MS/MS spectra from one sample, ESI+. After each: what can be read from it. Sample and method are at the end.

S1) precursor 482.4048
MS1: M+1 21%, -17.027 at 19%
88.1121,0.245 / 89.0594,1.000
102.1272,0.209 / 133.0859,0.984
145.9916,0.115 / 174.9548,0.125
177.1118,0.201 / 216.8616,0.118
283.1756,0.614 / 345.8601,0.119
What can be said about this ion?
The ion is C25H56NO7+. tR 19.8 min. Collision energy 30.

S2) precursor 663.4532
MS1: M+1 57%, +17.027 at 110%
81.0697,0.051 / 95.0853,0.081
97.1014,0.060 / 98.1054,0.048
105.0964,0.045 / 109.1014,0.058
111.1165,0.104 / 116.0253,0.042
121.1011,0.052 / 190.8389,0.043
383.1388,0.078 C22H24O4P+ / 439.2057,0.291
495.2658,1.000 C30H40O4P+ / 551.3290,0.602
552.3375,0.066 / 607.3909,0.261 C38H56O4P+
663.4581,0.062 precursor
Which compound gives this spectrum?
C42H63O4P, seen as [M+H]+. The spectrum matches Tris(2,4-di-tert-butylphenyl)phosphate, CC(C)(C)c1ccc(OP(=O)(Oc2ccc(C(C)(C)C)cc2C(C)(C)C)Oc2ccc(C(C)(C)C)cc2C(C)(C)C)c(C(C)(C)C)c1 (MSI level 2). Compound class: Organic acids and derivatives / Organic phosphoric acids and derivatives. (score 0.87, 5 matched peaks). tR 19.8 min. Collision energy 30.

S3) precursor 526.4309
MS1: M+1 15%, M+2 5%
86.8738,0.091 / 88.1123,0.291
89.0594,0.979 / 133.0858,1.000
134.1485,0.093 / 177.1131,0.311
221.1402,0.113 / 285.7393,0.099
327.2015,0.284 C14H31O8+
What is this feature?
The ion is C27H60NO8+. Likely class: Organooxygen compounds. tR 19.8 min. Collision energy 30.

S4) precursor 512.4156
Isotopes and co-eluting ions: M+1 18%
77.0181,0.141 / 88.1117,0.354
89.0596,1.000 C4H9O2+ / 90.0329,0.137
102.1277,0.237 / 114.9068,0.146
125.8977,0.138 / 133.0859,0.750 C6H13O3+
177.1121,0.371 C8H17O4+ / 327.2016,0.293 C14H31O8+
Annotation?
The ion is C26H58NO8+. Likely class: Organooxygen compounds. tR 19.8 min. Collision energy 30.

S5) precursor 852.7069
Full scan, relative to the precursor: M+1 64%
91.0544,0.765 C7H7+ / 93.0700,0.575 C7H9+
95.0853,1.000 C7H11+ / 96.0887,0.293
105.0693,0.226 C8H9+ / 107.0855,0.473 C8H11+
109.1011,0.417 C8H13+ / 117.0703,0.269 C9H9+
119.0857,0.601 C9H11+ / 121.1012,0.657 C9H13+
123.1171,0.303 C9H15+ / 131.0860,0.357 C10H11+
132.9009,0.197 / 133.1013,0.284 C10H13+
135.1170,0.453 C10H15+ / 157.1019,0.220
159.1176,0.234 / 161.1331,0.271 C12H17+
171.1164,0.194 C13H15+ / 173.1338,0.206
175.1480,0.223 C13H19+ / 201.1634,0.302 C15H21+
309.2423,0.201 C19H33O3+ / 533.4555,0.397 C34H61O4+
534.4628,0.494 C34H62O4+• / 555.4335,0.190
556.4452,0.210 / 558.4639,0.196 C36H62O4+•
559.4700,0.352 C36H63O4+ / 560.4732,0.658
584.4778,0.279 C38H64O4+• / 586.4924,0.206
596.4861,0.234 C35H66NO6+ / 817.4592,0.169
Annotation?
The ion is C54H94NO6+. Likely class: Glycerolipids. tR 19.8 min. Collision energy 30.

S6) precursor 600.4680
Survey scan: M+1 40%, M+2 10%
88.1120,0.267 / 89.0592,0.720 C4H9O2+
89.9978,0.151 / 133.0856,1.000 C6H13O3+
137.9583,0.154 / 199.0620,0.153
282.0637,0.160 / 297.6938,0.147
Identity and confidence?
The ion is C30H66NO10+. tR 19.9 min. Collision energy 30.

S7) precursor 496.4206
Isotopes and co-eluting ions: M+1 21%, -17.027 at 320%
88.1119,0.500 / 89.0593,1.000
102.1278,0.283 / 133.0859,0.924
177.1112,0.331 / 283.1741,0.539 C12H27O7+
What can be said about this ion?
The ion is C26H58NO7+. tR 19.8 min. Collision energy 30.

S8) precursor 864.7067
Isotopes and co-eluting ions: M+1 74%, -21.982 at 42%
91.0542,0.424 C7H7+ / 93.0699,0.438 C7H9+
95.0852,0.631 C7H11+ / 105.0698,0.316 C8H9+
107.0852,0.447 C8H11+ / 109.1010,0.452 C8H13+
117.0701,0.375 C9H9+ / 119.0854,0.338 C9H11+
121.1014,0.379 C9H13+ / 123.1173,0.231 C9H15+
131.0859,0.464 C10H11+ / 133.1010,0.322 C10H13+
135.1172,0.424 C10H15+ / 137.1331,0.158 C10H17+
145.1015,0.409 C11H13+ / 147.1170,0.209 C11H15+
149.1326,0.258 C11H17+ / 159.1168,0.323 C12H15+
163.1477,0.169 C12H19+ / 177.1629,0.175 C13H21+
185.1334,0.204 / 201.1645,0.395
241.7617,0.154 / 259.2050,0.128 C18H27O+
272.2098,0.124 / 285.2459,0.253
545.4555,1.000 C35H61O4+ / 569.4604,0.261
619.4786,0.157 C37H65NO6+•
Identity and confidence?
Tentative composition C55H94NO6+. tR 19.8 min. Collision energy 30.

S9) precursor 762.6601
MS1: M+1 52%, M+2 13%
81.0697,0.245 C6H9+ / 83.0854,0.211 C6H11+
93.0696,0.097 C7H9+ / 95.0853,0.270 C7H11+
97.0646,0.109 C6H9O+ / 97.1009,0.152 C7H13+
102.1274,0.121 / 107.0851,0.164 C8H11+
109.1009,0.279 C8H13+ / 111.0801,0.075 C7H11O+
111.1165,0.085 C8H15+ / 121.1009,0.449 C9H13+
123.1166,0.155 C9H15+ / 125.0958,0.089 C8H13O+
135.1165,0.369 C10H15+ / 149.1321,0.161 C11H17+
163.1479,0.140 C12H19+ / 177.1634,0.054 C13H21+
181.1590,0.043 C12H21O+ / 191.1791,0.198 C14H23+
205.1946,0.188 C15H25+ / 209.1896,0.103 C14H25O+
223.2051,0.152 C15H27O+ / 283.2263,0.107 C17H31O3+
297.2420,0.579 C18H33O3+ / 325.2733,0.284 C20H37O3+
351.2540,0.045 / 477.3936,0.207 C30H53O4+
505.4245,1.000 C32H57O4+ / 506.4279,0.078
519.4402,0.911 C33H59O4+ / 520.4433,0.071
533.4565,0.360 C34H61O4+ / 547.4716,0.398 C35H63O4+
548.4764,0.046 / 561.4877,0.079 C36H65O4+
Identity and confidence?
The ion is C47H88NO6+. Likely class: Glycerolipids. tR 19.8 min. Collision energy 30.

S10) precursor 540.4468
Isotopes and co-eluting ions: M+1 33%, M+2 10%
88.1124,0.366 / 89.0593,0.895
102.1274,0.169 / 133.0854,1.000
167.9949,0.162 / 177.1126,0.264
256.2665,0.161 / 327.2013,0.504 C14H31O8+
413.2310,0.156
What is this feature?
The ion is C28H62NO8+. Likely class: Organooxygen compounds. tR 19.9 min. Collision energy 30.

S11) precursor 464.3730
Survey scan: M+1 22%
53.0230,0.073 / 74.0963,1.000 C4H12N+
76.9183,0.072 / 88.1121,0.294 C5H14N+
102.1278,0.232 C6H16N+ / 112.0368,0.094
128.0845,0.074 / 232.9032,0.083
239.7602,0.084
What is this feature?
The ion is C28H50NO4+. tR 19.8 min. Collision energy 30.

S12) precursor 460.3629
88.1118,1.000 / 102.1277,0.556
113.0579,0.186 / 119.0854,0.533 C9H11+
159.0650,0.860 C7H11O4+ / 186.9511,0.180
206.7641,0.202 / 383.3156,0.498 C23H43O4+
389.1678,0.184
What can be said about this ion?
The ion is C25H50NO6+. tR 19.8 min. Collision energy 30.

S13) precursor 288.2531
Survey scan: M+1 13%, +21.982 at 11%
88.0754,0.427 C4H10NO+ / 106.0861,1.000 C4H12NO2+
227.2015,0.223 / 288.2537,0.178 precursor
Which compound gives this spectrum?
Lauryl diethanolamide, CCCCCCCCCCCC(=O)N(CCO)CCO or a close isomer (C16H33NO3, [M+H]+). Likely class: Fatty Acyls. tR 19.8 min. Collision energy 30.
Candidates for C16H33NO3 [M+H]+, with the chance of each: Lauryl diethanolamide, CCCCCCCCCCCC(=O)N(CCO)CCO: 16%; other: 84%

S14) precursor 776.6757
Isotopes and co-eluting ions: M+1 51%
83.0855,0.227 C6H11+ / 95.0852,0.328 C7H11+
97.1011,0.149 C7H13+ / 107.0860,0.075 C8H11+
109.1006,0.286 C8H13+ / 111.1169,0.091 C8H15+
121.1008,0.327 C9H13+ / 123.1171,0.189 C9H15+
125.0966,0.070 C8H13O+ / 133.1015,0.073 C10H13+
135.1168,0.211 C10H15+ / 149.1321,0.073 C11H17+
184.0727,0.080 / 191.1789,0.099 C14H23+
209.1910,0.123 / 297.9969,0.056
479.4090,0.157 C30H55O4+ / 481.4234,0.093 C30H57O4+
491.4090,0.237 C31H55O4+ / 493.4232,0.146 C31H57O4+
505.4289,0.303 / 507.4441,0.141
507.6032,0.062 / 517.4270,0.183
519.4422,0.434 / 520.4401,0.084
533.4554,1.000 C34H61O4+ / 534.4617,0.081
545.4573,0.138 / 561.4891,0.084
What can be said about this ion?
[M+NH4]+ of TG 45:3, C48H86O6 (rule-based lipid annotation). tR 19.8 min. Collision energy 30.

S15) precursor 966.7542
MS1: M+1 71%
105.0696,0.844 C8H9+ / 107.0853,0.779 C8H11+
109.1012,0.475 C8H13+ / 117.0693,0.743 C9H9+
119.0853,0.927 C9H11+ / 121.1009,0.665 C9H13+
129.0701,0.339 C10H9+ / 131.0852,1.000 C10H11+
132.0892,0.184 / 133.1008,0.590 C10H13+
135.1170,0.423 C10H15+ / 145.1015,0.746 C11H13+
147.1170,0.384 C11H15+ / 159.1164,0.575 C12H15+
161.1327,0.342 C12H17+ / 163.1483,0.142 C12H19+
164.1524,0.142 / 171.1172,0.257 C13H15+
173.1329,0.393 C13H17+ / 175.1478,0.261 C13H19+
185.1321,0.267 C14H17+ / 187.1481,0.249 C14H19+
189.1640,0.170 C14H21+ / 197.1326,0.199 C15H17+
199.1483,0.175 C15H19+ / 201.1636,0.776 C15H21+
202.1688,0.290 / 203.1808,0.249
267.2098,0.164 C20H27+ / 359.2591,0.161 C26H33N+•
361.2750,0.254 C26H35N+• / 363.2895,0.558 C23H39O3+
364.2924,0.220 / 646.4948,0.177 C43H66O4+•
647.5026,0.624 C43H67O4+ / 648.5049,0.853
Identity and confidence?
The ion is C63H100NO6+. Likely class: Glycerolipids. tR 19.8 min. Collision energy 30.

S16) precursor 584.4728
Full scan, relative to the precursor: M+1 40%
88.1121,0.306 / 89.0595,1.000 C4H9O2+
102.1274,0.267 / 133.0856,0.760 C6H13O3+
177.1119,0.143 C8H17O4+ / 182.9157,0.129
371.2290,0.170 / 381.3022,0.156
Which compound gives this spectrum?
The ion is C30H66NO9+. Likely class: Organooxygen compounds. tR 19.8 min. Collision energy 30.

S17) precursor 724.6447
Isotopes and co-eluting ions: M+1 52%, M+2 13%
81.0700,0.228 C6H9+ / 83.0854,0.157 C6H11+
85.0647,0.361 C5H9O+ / 93.0082,0.164
95.0854,0.679 C7H11+ / 97.1017,0.189 C7H13+
109.1014,0.392 C8H13+ / 111.0146,0.153
121.1011,0.195 C9H13+ / 123.1173,0.250 C9H15+
183.1743,0.185 C12H23O+ / 211.2071,0.180
265.2547,0.159 / 411.3494,0.606
423.3445,0.658 / 425.3611,0.890 C26H49O4+
437.3642,0.461 / 439.3807,0.510
467.4096,0.565 C29H55O4+ / 479.4110,0.625
507.4388,0.558 C32H59O4+ / 535.4718,0.308 C34H63O4+
563.4979,0.172 / 605.5505,1.000 C39H73O4+
606.5593,0.161 C42H72NO+
Best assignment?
[M+NH4]+ of TG 41:1, C44H82O6 (rule-based lipid annotation). tR 19.8 min. Collision energy 30.

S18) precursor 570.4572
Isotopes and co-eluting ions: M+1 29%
71.9754,0.094 / 88.1119,0.264
89.0595,0.810 C4H9O2+ / 102.1278,0.101
133.0856,1.000 C6H13O3+ / 177.1125,0.279 C8H17O4+
371.2298,0.164
Annotation?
The ion is C29H64NO9+. tR 19.8 min. Collision energy 30.

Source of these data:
Organism: Caenorhabditis elegans
Mass spectrometer: Thermo Orbitrap ID-X Tribrid
This injection: material: whole worms (day 1 adults); method: positive mode lipidomics, C18; medium: NGM plates with OP50, 51 mM NaCl; genotype: osm-8(dr170) ptr-23(dr180) double mutant; time: day 1 adult; chromatography: Reversed phase; Thermo Accucore Vanquish C18+ UHPLC (100 x 2.1mm, 1.5um)
Dataset: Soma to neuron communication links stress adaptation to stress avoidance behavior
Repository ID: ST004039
